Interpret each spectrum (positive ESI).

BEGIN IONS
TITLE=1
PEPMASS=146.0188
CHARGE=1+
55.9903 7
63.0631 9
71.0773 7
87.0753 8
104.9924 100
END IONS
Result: No confident match or formula. Elutes at 641 s. Collision energy 40.

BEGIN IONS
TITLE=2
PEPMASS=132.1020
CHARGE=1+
69.0699 6 C5H9+ loss of CH5NO2
86.0964 100 C5H12N+ loss of CH2O2
END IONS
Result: Likely formula C6H13NO2 ([M+H]+, ion C6H14NO2+). Elutes at 637 s. Collision energy 40.
Ranked candidates for C6H13NO2 [M+H]+: Isoleucine, CCC(C)C(N)C(=O)O, p=0.28; Leucine, CC(C)CC(N)C(=O)O, p=0.08; Norleucine, CCCCC(N)C(=O)O, p=0.06; none of these, p=0.58

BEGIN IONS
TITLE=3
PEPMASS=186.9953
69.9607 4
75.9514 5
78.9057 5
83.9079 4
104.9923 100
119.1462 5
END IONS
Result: No confident match or formula. Elutes at 636 s. Collision energy 40.

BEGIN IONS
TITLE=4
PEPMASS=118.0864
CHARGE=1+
55.0545 9 C4H7+ loss of CH5NO2
72.0808 100 C4H10N+ loss of CH2O2
118.0861 3 C5H12NO2+ precursor
END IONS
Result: The ion is C5H12NO2+. Likely class: Carboxylic acids and derivatives. Elutes at 646 s. Collision energy 40.

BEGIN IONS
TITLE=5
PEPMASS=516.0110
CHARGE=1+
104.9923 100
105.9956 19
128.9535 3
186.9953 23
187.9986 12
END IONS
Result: No annotation. Elutes at 651 s. Collision energy 40.

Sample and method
Species: Homo sapiens
Instrument: Thermo Q Exactive Plus Orbitrap
Preparation in this study: CD163 magnetic bead isolation of myeloid cells, dried, reconstituted in 50% acetonitrile; HILIC XBridge Amide column, Q Exactive Plus, positive/negative polarity switching, m/z 70-850.
Material: peripheral blood myeloid cells
Clinical group: glioblastoma
Sample: chromatography: HILIC; Water''s Xbridge amide (100 x 3mm, 3.5 um); treatment: PBMC
Study: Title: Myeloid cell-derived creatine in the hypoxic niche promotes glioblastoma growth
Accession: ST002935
